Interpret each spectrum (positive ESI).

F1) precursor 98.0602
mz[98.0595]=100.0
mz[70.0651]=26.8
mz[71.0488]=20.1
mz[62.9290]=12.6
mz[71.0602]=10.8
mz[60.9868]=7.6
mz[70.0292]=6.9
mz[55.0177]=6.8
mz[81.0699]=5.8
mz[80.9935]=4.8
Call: Composition C5H8NO+; not identified further. tR 19 s.
Annotated peaks: 98.0595 = C5H8NO+ (precursor); 71.0488 = C4H7O+ (loss of HCN); 70.0651 = C4H8N+ (loss of CO); 70.0292 = C3H4NO+ (loss of C2H4); 55.0177 = C3H3O+ (loss of C2H5N)

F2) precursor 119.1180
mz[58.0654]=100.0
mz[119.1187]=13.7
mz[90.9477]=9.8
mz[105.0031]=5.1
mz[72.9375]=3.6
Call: C5H15N2O+; most likely C5H14N2O as [M+H]+. No structure assigned. tR 33 s.
Annotated peaks: 119.1187 = C5H15N2O+ (precursor); 58.0654 = C3H8N+ (loss of C2H7NO)
Structure candidates for C5H14N2O [M+H]+, most likely first: 1-amino-3-(ethylamino)propan-1-ol, CCNCCC(N)O (7%); 1-[2-(methylamino)ethoxy]ethanamine, CNCCOC(C)N (4%); 1-amino-3-(dimethylamino)propan-1-ol, CN(C)CCC(N)O (3%); not listed (86%)

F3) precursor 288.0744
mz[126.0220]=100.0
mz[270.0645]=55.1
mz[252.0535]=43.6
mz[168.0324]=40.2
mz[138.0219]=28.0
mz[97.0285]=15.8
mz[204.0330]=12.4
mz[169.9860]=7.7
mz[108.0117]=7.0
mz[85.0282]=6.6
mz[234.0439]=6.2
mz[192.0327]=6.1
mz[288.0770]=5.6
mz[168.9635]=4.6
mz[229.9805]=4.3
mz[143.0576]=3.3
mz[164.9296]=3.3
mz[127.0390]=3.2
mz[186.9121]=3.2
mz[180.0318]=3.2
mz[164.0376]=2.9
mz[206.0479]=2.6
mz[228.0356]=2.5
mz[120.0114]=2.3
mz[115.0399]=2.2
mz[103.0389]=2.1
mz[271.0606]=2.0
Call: Level 3: related to the [M+H]+ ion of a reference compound, O=S(=O)(O)CCNCC(O)C(O)C(O)CO, with +CO (+27.9949 Da). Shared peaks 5, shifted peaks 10. Likely C8H17NO8S, observed as [M+H]+. The formula is firmer than the structure. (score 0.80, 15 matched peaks). tR 38 s.
Annotated peaks: 288.0770 = C8H18NO8S+ (precursor); 270.0645 = C8H16NO7S+ (loss of H2O); 252.0535 = C8H14NO6S+ (loss of 2 H2O); 206.0479 = C7H12NO4S+ (loss of CH6O4); 204.0330 = C7H10NO4S+ (loss of CH8O4); 192.0327 = C6H10NO4S+ (loss of C2H8O4); 180.0318 = C5H10NO4S+; 168.0324 = C4H10NO4S+; 164.0376 = C5H10NO3S+; 138.0219 = C3H8NO3S+; 127.0390 = C6H7O3+; 126.0220 = C2H8NO3S+; 120.0114 = C3H6NO2S+; 108.0117 = C2H6NO2S+; 97.0285 = C5H5O2+

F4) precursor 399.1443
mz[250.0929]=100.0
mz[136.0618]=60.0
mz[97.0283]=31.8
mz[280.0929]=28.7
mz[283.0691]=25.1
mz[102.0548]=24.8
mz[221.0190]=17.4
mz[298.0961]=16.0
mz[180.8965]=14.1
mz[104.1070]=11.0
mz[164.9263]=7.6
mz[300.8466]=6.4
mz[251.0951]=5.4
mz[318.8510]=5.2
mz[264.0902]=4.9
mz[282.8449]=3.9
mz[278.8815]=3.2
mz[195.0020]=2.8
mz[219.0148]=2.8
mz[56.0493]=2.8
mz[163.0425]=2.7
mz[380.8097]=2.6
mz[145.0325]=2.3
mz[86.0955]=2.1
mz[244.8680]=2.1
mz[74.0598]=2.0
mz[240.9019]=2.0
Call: C15H23N6O5S+; most likely C15H23N6O5S as [M]+. No structure assigned. Likely class: 5'-deoxyribonucleosides. tR 38 s.
Annotated peaks: 298.0961 = C11H16N5O3S+; 280.0929 = C12H14N3O5+; 250.0929 = C10H12N5O3+; 221.0190 = C9H5N2O5+; 136.0618 = C5H6N5+; 104.1070 = C5H14NO+; 102.0548 = C4H8NO2+; 97.0283 = C5H5O2+
Structure candidates for C15H23N6O5S [M+H]+, most likely first: S-adenosyl-L-methionine, C[S+](CCC(N)C(=O)O)CC1OC(n2cnc3c(N)ncnc32)C(O)C1O (22%); not listed (78%)

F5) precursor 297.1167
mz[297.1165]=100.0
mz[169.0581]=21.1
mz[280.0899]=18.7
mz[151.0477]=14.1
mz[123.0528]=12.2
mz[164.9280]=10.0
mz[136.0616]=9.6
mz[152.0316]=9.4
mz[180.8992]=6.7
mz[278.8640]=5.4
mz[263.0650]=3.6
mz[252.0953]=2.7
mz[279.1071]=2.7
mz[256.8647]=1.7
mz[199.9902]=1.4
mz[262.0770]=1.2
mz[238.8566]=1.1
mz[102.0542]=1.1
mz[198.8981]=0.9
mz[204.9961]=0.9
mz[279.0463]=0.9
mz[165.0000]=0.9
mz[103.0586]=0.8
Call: C10H18N4NaO5+; most likely C10H18N4O5 as [M+Na]+. No structure assigned. tR 39 s.
Annotated peaks: 297.1165 = C10H18N4NaO5+ (precursor); 280.0899 = C10H15N3NaO5+ (loss of NH3); 279.1071 = C10H16N4NaO4+ (loss of H2O); 252.0953 = C9H15N3NaO4+ (loss of CH3NO); 169.0581 = C5H10N2NaO3+; 152.0316 = C5H7NNaO3+; 151.0477 = C5H8N2NaO2+; 123.0528 = C4H8N2NaO+; 102.0542 = C4H8NO2+
Structure candidates for C10H18N4O5 [M+Na]+, most likely first: H-Gln-Gln-OH, NC(=O)CCC(N)C(=O)NC(CCC(N)=O)C(=O)O (43%); not listed (57%)

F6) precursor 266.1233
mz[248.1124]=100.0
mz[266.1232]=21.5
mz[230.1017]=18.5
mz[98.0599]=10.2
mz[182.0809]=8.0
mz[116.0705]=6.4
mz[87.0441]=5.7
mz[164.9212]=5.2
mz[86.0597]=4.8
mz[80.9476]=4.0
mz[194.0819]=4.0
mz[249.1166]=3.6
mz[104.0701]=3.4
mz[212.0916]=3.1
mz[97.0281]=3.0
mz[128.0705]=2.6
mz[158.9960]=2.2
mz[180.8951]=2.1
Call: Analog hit: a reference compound | O=CC(NCC(O)CO)C(O)C(O)C(O)CO | [M+H]+ | delta +12.0000 | +C. (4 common, 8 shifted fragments) That gives C10H19NO7 ([M+H]+). Treat the relationship as a lead only. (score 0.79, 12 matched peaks). tR 40 s.
Annotated peaks: 266.1232 = C10H20NO7+ (precursor); 248.1124 = C10H18NO6+ (loss of H2O); 230.1017 = C10H16NO5+ (loss of 2 H2O); 212.0916 = C10H14NO4+ (loss of 3 H2O); 194.0819 = C10H12NO3+ (loss of H8O4); 182.0809 = C9H12NO3+ (loss of CH8O4); 128.0705 = C6H10NO2+; 116.0705 = C5H10NO2+; 104.0701 = C4H10NO2+; 98.0599 = C5H8NO+; 97.0281 = C5H5O2+; 86.0597 = C4H8NO+

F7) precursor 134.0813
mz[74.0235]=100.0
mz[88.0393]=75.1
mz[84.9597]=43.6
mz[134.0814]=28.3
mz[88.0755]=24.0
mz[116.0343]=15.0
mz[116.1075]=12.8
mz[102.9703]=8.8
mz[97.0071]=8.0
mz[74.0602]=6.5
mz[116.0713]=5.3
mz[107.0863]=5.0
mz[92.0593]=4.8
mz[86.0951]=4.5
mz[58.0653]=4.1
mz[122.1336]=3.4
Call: C5H12NO3+; most likely C5H11NO3 as [M+H]+. No structure assigned. Likely class: Carboxylic acids and derivatives. tR 40 s.
Annotated peaks: 134.0814 = C5H12NO3+ (precursor); 116.0713 = C5H10NO2+ (loss of H2O); 88.0755 = C4H10NO+ (loss of CH2O2); 88.0393 = C3H6NO2+ (loss of C2H6O); 74.0602 = C3H8NO+ (loss of C2H4O2); 74.0235 = C2H4NO2+ (loss of C3H8O); 58.0653 = C3H8N+ (loss of C2H4O3)
Structure candidates for C5H11NO3 [M+H]+, most likely first: 2-amino-4-hydroxypentanoic acid, CC(O)CC(N)C(=O)O (21%); not listed (79%)

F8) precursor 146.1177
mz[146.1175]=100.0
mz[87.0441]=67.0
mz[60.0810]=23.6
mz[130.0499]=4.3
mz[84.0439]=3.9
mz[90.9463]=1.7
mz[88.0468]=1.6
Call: Composition C7H16NO2+; not identified further. tR 41 s.
Annotated peaks: 146.1175 = C7H16NO2+ (precursor); 87.0441 = C4H7O2+ (loss of C3H9N); 84.0439 = C4H6NO+ (loss of C3H10O); 60.0810 = C3H10N+ (loss of C4H6O2)

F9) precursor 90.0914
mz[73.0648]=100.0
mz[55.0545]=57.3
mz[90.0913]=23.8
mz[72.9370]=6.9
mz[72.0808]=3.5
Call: Composition C4H12NO+; not identified further. tR 43 s.
Annotated peaks: 90.0913 = C4H12NO+ (precursor); 73.0648 = C4H9O+ (loss of NH3); 55.0545 = C4H7+ (loss of H2O + NH3)
Structure candidates for C4H11NO [M+H]+, most likely first: 4-Amino-1-butanol, NCCCCO (12%); not listed (88%)

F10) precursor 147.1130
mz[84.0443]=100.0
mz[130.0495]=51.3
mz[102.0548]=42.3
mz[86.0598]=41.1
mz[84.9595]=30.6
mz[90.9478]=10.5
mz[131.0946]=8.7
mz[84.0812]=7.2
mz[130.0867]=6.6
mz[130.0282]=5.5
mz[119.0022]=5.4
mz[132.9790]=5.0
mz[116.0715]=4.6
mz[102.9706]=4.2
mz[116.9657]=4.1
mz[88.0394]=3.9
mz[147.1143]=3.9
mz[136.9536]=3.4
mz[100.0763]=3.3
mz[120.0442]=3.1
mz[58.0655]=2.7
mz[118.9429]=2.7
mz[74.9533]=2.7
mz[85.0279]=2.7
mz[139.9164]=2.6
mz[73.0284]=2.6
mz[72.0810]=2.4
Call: Composition C6H15N2O2+; not identified further. tR 45 s.
Annotated peaks: 147.1143 = C6H15N2O2+ (precursor); 130.0867 = C6H12NO2+ (loss of NH3); 102.0548 = C4H8NO2+ (loss of C2H7N); 86.0598 = C4H8NO+ (loss of C2H7NO); 84.0812 = C5H10N+ (loss of CH5NO2); 84.0443 = C4H6NO+ (loss of C2H9NO)

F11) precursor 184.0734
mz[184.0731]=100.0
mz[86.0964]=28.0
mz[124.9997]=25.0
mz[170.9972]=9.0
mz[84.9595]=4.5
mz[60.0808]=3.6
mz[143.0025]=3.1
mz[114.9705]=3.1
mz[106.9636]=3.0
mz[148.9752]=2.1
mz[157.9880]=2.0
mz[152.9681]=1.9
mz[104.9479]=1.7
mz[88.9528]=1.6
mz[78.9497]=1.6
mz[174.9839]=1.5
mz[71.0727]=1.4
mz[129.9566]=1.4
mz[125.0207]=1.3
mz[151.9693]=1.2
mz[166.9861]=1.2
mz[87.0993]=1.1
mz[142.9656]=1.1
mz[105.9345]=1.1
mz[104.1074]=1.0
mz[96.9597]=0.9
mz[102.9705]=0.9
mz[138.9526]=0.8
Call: Composition C5H15NO4P+; not identified further. tR 54 s.
Annotated peaks: 184.0731 = C5H15NO4P+ (precursor); 124.9997 = C2H6O4P+ (loss of C3H9N); 86.0964 = C5H12N+ (loss of H3PO4); 60.0808 = C3H10N+

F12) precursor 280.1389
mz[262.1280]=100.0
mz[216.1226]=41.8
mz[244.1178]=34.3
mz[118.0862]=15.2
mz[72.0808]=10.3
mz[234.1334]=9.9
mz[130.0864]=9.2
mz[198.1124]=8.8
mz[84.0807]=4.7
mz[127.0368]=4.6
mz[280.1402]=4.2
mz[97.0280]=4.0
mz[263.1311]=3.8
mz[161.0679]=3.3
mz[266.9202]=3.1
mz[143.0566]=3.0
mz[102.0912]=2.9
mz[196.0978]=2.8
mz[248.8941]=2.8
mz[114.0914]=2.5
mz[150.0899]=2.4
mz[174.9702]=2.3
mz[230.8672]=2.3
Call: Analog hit: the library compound | CC(C)CC(NC(C=O)C(O)C(O)C(O)CO)C(=O)O | [M+H]+ | delta -14.0157 | -CH2. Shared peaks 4, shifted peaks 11. Likely C11H21NO7, observed as [M+H]+. Treat the relationship as a lead only. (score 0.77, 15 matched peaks). tR 66 s.
Annotated peaks: 280.1402 = C11H22NO7+ (precursor); 262.1280 = C11H20NO6+ (loss of H2O); 244.1178 = C11H18NO5+ (loss of 2 H2O); 234.1334 = C10H20NO5+ (loss of CH2O2); 216.1226 = C10H18NO4+ (loss of CH2O2 + H2O); 198.1124 = C10H16NO3+ (loss of CH6O4); 118.0862 = C5H12NO2+; 114.0914 = C6H12NO+; 97.0280 = C5H5O2+; 72.0808 = C4H10N+

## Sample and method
Organism or sample type: Mus musculus
Acquired on: Q Exactive HF
Sample metadata: material: pancreatic islets
Title: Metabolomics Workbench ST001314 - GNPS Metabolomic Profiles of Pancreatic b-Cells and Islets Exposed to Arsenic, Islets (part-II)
